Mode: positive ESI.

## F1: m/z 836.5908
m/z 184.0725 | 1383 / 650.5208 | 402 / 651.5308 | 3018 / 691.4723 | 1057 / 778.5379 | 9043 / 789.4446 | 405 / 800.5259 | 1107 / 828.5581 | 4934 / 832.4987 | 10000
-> No annotation. RT 5.4 min.

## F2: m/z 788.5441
m/z 313.2722 | 873 <C19H37O3+> / 599.5031 | 10000 <C39H67O4+> / 647.4930 | 3330 <C39H67O7+> / 689.5552 | 753 / 728.5202 | 1065 <C40H75NO8P+> / 771.5130 | 1719 <C42H76O10P+>
-> Level 3: PG 36:4 | C42H75O10P | [M+NH4]+. RT 5.5 min.

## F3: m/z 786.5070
m/z 601.5188 | 1179 <C39H69O4+> / 645.4876 | 7983 / 730.5387 | 2122 / 754.5375 | 1421 / 786.5074 | 10000 <precursor>
-> [M+H]+ of PE 40:9, C45H72NO8P (rule-based lipid annotation). Sum composition; the individual chains are not resolved. RT 5.5 min.

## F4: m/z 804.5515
m/z 184.0738 | 1823 <C5H15NO4P+> / 601.5200 | 245 <C39H69O4+> / 645.4871 | 1682 / 730.5342 | 180 / 754.5341 | 130 <C42H77NO8P+> / 786.5074 | 1462 / 801.9899 | 100 / 804.5510 | 10000 <precursor>
-> Lipid: PC 38:7 (C46H78NO8P, [M+H]+). RT 5.5 min.

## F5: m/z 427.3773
m/z 59.0666 | 950 / 121.1013 | 2720 <C9H13+> / 139.1132 | 2186 <C9H15O+> / 165.0937 | 794 / 185.1170 | 4893 <C10H17O3+> / 203.1284 | 10000 <C10H19O4+> / 315.2518 | 3291 <C18H35O4+>
-> The ion is C26H51O4+. Class: Fatty Acyls. RT 5.6 min.
Structure candidates for C26H50O4 [M+H]+, most likely first: Dioctyl sebacate, CCCCCCCCOC(=O)CCCCCCCCC(=O)OCCCCCCCC (0.30); bis (2ethylhexyl) sebacate, CCCCC(CC)COC(=O)CCCCCCCCC(=O)OCC(CC)CCCC (0.10); none of these (0.60)

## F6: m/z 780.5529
m/z 184.0736 | 2062 <C5H15NO4P+> / 621.4886 | 1106 / 756.5544 | 634 / 762.5098 | 892 / 778.0604 | 121 / 780.5518 | 10000 <precursor>
-> Level 3: PC 36:5 | C44H78NO8P | [M+H]+. RT 5.7 min.

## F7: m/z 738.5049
m/z 184.0734 | 2222 <C5H15NO4P+> / 311.2578 | 1007 <C19H35O3+> / 597.4875 | 10000 <C39H65O4+> / 706.5367 | 2095 / 720.5327 | 528
-> The ion is C41H73NO8P+. Class: Glycerophospholipids. RT 5.8 min.

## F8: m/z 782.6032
m/z 184.0734 | 10000 <C5H15NO4P+> / 577.5190 | 8504 <C37H69O4+> / 749.5350 | 430 / 766.5627 | 505 / 780.0768 | 403
-> Formula only (level 4): ion C45H85NO7P+; adduct uncertain. RT 5.8 min.

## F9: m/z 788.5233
m/z 184.0734 | 495 <C5H15NO4P+> / 603.5353 | 1561 <C39H71O4+> / 623.5025 | 634 / 647.5037 | 8521 <C43H67O4+> / 706.5398 | 2383 <C45H72NO5+> / 730.5914 | 495 / 762.5092 | 520 <C43H73NO8P+> / 764.5688 | 1091 / 788.5253 | 10000 <precursor>
-> The ion is C45H75NO8P+. Class: Glycerophospholipids. RT 5.9 min.

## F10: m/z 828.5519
m/z 184.0726 | 458 / 623.5010 | 218 / 645.4836 | 1733 / 769.4765 | 1921 <C43H71NaO8P+> / 806.5703 | 981 / 825.9095 | 80 / 828.5491 | 10000 <precursor>
-> Likely formula C46H80NO8P ([M+Na]+, ion C46H80NNaO8P+). Class: Glycerophospholipids. RT 6.0 min.

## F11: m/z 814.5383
m/z 184.0740 | 551 <C5H15NO4P+> / 628.5360 | 284 / 629.5482 | 4771 / 673.5192 | 7031 <C45H69O4+> / 808.5781 | 2996 / 814.5433 | 10000 <precursor>
-> The ion is C47H77NO8P+. Class: Glycerophospholipids. RT 6.1 min.

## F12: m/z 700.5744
m/z 119.0856 | 878 <C9H11+> / 252.2671 | 414 <C17H34N+> / 264.2672 | 5317 <C18H34N+> / 502.4943 | 1565 / 504.5108 | 422 <C34H66NO+> / 520.5053 | 4448 <C34H66NO2+> / 538.5172 | 598 <C34H68NO3+> / 682.5595 | 10000 <C40H76NO7+> / 683.4600 | 723 / 683.4910 | 611 / 700.5660 | 4944 <precursor>
-> Head-group and chain ions give hexosylceramide: HexCer 18:1;O2/16:0, C40H77NO8, [M+H]+. RT 6.1 min.

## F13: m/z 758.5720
m/z 125.0001 | 280 <C2H6O4P+> / 184.0730 | 3750 <C5H15NO4P+> / 184.8566 | 228 / 184.9619 | 196 / 185.0654 | 153 / 185.1682 | 178 / 496.3400 | 215 <C24H51NO7P+> / 756.1525 | 641 / 758.5663 | 10000 <precursor>
-> Fragments are those of a phosphatidylcholine. Mass fits PC 34:2, C42H80NO8P, as [M+H]+. Sum composition; the individual chains are not resolved. RT 6.1 min.

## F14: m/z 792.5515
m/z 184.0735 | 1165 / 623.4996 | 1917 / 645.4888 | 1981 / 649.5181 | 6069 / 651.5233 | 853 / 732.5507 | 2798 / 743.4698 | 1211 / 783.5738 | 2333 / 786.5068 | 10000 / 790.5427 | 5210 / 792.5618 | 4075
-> No confident match or formula. RT 6.2 min.

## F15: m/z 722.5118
m/z 184.0734 | 429 <C5H15NO4P+> / 266.2837 | 202 <C18H36N+> / 279.2685 | 254 <C19H35O+> / 359.2580 | 4863 <C23H35O3+> / 364.2610 | 3008 / 482.2665 | 526 <C25H41NO6P+> / 581.4922 | 1801 / 623.5046 | 2542 <C41H67O4+> / 704.4998 | 254 <C41H71NO6P+> / 722.5143 | 10000 <precursor>
-> The ion is C41H73NO7P+. Class: Glycerophospholipids. RT 6.2 min.

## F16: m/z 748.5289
m/z 184.0733 | 4285 <C5H15NO4P+> / 185.0762 | 1198 / 186.0773 | 521 / 313.2755 | 1888 <C19H37O3+> / 359.2591 | 7774 <C23H35O3+> / 361.2742 | 3269 <C23H37O3+> / 388.2625 | 2033 / 390.2775 | 5017 / 482.2658 | 819 <C25H41NO6P+> / 599.5051 | 10000 <C39H67O4+> / 607.5092 | 4644 <C41H67O3+> / 730.5178 | 527 <C43H73NO6P+> / 740.5195 | 2201 / 746.1669 | 474
-> The ion is C43H75NO7P+. RT 6.3 min.

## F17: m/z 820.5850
m/z 184.0731 | 2269 <C5H15NO4P+> / 605.5532 | 216 <C39H73O4+> / 649.5213 | 1741 / 790.5544 | 517 / 817.9739 | 228 / 820.5852 | 10000 <precursor>
-> The ion is C47H83NO8P+. Class: Glycerophospholipids. RT 6.4 min.

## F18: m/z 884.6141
m/z 184.0735 | 1973 <C5H15NO4P+> / 679.5649 | 1890 / 699.5370 | 416 / 723.5439 | 455 / 761.4429 | 149 / 784.5870 | 2177 / 790.5739 | 320 <C46H81NO7P+> / 804.4827 | 384 / 806.5680 | 3406 <C46H81NO8P+> / 808.5768 | 181 / 820.5920 | 189 <C47H83NO8P+> / 842.5740 | 277 <C49H81NO8P+> / 842.6296 | 251 / 848.6031 | 281 / 864.5795 | 3308 / 884.6180 | 10000 <precursor>
-> PC 44:9, C52H86NO8P, [M+H]+; phosphatidylcholine by its class-specific fragments. Only the total of carbons and double bonds is known. RT 6.4 min.

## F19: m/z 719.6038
m/z 184.0732 | 10000 <C5H15NO4P+> / 185.0765 | 1275 / 186.0770 | 435 / 283.2632 | 2344 <C18H35O2+> / 301.1414 | 1876 / 311.2964 | 532 <C20H39O2+> / 581.5390 | 6742 / 623.3171 | 421 / 640.5872 | 9846
-> Fragments are those of a sphingomyelin. Mass fits SM 35:0;O2, C40H83N2O6P, as [M+H]+. Sum composition; the individual chains are not resolved. RT 6.4 min.

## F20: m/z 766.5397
m/z 184.0742 | 2379 <C5H15NO4P+> / 339.2912 | 1065 <C21H39O3+> / 625.5195 | 10000 <C41H69O4+> / 735.5752 | 403 / 736.5794 | 744
-> The ion is C43H77NO8P+. Class: Glycerophospholipids. RT 6.4 min.

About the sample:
Organism or sample type: Mus musculus
Run details: material: retinal tissue; time: 1 year old; genotype: wild type
Data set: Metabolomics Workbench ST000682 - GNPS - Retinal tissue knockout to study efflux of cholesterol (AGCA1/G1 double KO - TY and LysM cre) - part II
